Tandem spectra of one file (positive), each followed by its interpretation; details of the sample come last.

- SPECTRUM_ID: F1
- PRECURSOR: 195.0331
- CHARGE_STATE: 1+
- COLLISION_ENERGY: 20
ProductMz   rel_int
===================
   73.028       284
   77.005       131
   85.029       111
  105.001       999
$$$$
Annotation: C6H11O5S+; most likely C6H10O5S as [M+H]+. No structure assigned. RT = 10.7 min.
Peak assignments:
105.001 C3H5O2S+ (loss of C3H6O3)
85.029 C4H5O2+
77.005 C2H5OS+
73.028 C3H5O2+
Possible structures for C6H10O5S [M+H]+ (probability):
3-(2-carboxyethylsulfinyl)propanoic acid, O=C(O)CCS(=O)CCC(=O)O 41%
something else 59%

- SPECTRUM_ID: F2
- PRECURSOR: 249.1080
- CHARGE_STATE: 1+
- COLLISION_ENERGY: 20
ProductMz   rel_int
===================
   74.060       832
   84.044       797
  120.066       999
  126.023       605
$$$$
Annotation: C9H17N2O6+; most likely C9H16N2O6 as [M+H]+. No structure assigned. Likely class: Carboxylic acids and derivatives. RT = 10.6 min.
Peak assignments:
120.066 C4H10NO3+
84.044 C4H6NO+
74.060 C3H8NO+
Possible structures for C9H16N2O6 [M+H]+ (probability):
gamma-glutamylthreonine, CC(O)C(NC(=O)CCC(N)C(=O)O)C(=O)O 33%
NC(CCC(=O)NC(CCO)C(=O)O)C(=O)O (in silico) 8%
Glu-Thr, CC(O)C(NC(=O)C(N)CCC(=O)O)C(=O)O 6%
something else 53%

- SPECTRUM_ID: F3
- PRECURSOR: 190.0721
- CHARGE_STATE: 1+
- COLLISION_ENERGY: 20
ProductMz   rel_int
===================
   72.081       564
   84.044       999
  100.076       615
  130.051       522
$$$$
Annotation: C7H12NO5+; most likely C7H11NO5 as [M+H]+. No structure assigned. Likely class: Carboxylic acids and derivatives. RT = 10.6 min.
Peak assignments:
130.051 C5H8NO3+ (loss of C2H4O2)
100.076 C5H10NO+ (loss of C2H2O4)
84.044 C4H6NO+
72.081 C4H10N+
Possible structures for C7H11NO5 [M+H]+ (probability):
N-acetyl-dl-glutamic acid, CC(=O)NC(CCC(=O)O)C(=O)O 44%
something else 56%

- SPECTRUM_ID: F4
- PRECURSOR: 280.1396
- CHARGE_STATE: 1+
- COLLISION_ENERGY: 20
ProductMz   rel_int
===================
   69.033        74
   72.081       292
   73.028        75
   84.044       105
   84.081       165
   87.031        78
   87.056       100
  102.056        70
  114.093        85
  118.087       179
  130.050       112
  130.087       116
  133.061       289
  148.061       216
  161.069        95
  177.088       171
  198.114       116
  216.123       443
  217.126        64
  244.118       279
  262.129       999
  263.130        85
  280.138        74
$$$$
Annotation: C11H22NO7+; most likely C11H21NO7 as [M+H]+. No structure assigned. Likely class: Carboxylic acids and derivatives. RT = 10.6 min.
Peak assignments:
280.138 C11H22NO7+ (precursor)
262.129 C11H20NO6+ (loss of H2O)
244.118 C11H18NO5+ (loss of 2 H2O)
216.123 C10H18NO4+ (loss of CH2O2 + H2O)
198.114 C10H16NO3+ (loss of CH6O4)
148.061 C5H10NO4+
130.087 C6H12NO2+
130.050 C5H8NO3+
118.087 C5H12NO2+
114.093 C6H12NO+
102.056 C4H8NO2+
84.081 C5H10N+
84.044 C4H6NO+
73.028 C3H5O2+
72.081 C4H10N+
69.033 C4H5O+
Possible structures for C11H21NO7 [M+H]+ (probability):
N-(1-Deoxy-1-fructosyl)valine, CC(C)C(NCC1(O)OC(CO)C(O)C1O)C(=O)O 15%
N-(1-deoxy-fructopyranos-1-yl)-valine betaine, CC(C)C(NCC1(O)OCC(O)C(O)C1O)C(=O)O 14%
something else 71%

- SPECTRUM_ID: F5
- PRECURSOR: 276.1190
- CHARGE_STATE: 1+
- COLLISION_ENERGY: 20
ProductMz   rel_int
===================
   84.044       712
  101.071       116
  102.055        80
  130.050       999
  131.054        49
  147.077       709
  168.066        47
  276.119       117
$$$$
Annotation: gamma-Glutamylglutamine, C10H17N3O6, [M+H]+, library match (level 2). SMILES NC(=O)CCC(NC(=O)CCC(N)C(=O)O)C(=O)O The isomer Glu-Gln (NC(=O)CCC(NC(=O)C(N)CCC(=O)O)C(=O)O) fits about as well. Belongs to Organic acids and derivatives / Carboxylic acids and derivatives. RT = 10.7 min.
Peak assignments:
276.119 C10H18N3O6+ (precursor)
168.066 C8H10NO3+
147.077 C5H11N2O3+
130.050 C5H8NO3+
102.055 C4H8NO2+
101.071 C4H9N2O+
84.044 C4H6NO+

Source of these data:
Source: Homo sapiens
Acquired on: Bruker Impact II QqTOF
Preparation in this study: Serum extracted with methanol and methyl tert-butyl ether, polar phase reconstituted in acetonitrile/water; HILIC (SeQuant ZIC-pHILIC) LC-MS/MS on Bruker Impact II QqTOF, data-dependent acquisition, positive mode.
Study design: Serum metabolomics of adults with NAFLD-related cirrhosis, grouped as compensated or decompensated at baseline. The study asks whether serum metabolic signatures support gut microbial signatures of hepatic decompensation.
Clinical group: compensated NAFLD-related cirrhosis
Material: serum
Method: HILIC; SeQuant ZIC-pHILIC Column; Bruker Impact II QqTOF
Sample metadata: chromatography: HILIC; SeQuant ZIC-pHILIC Column
Study: Cirrhosis-related metabolomics study
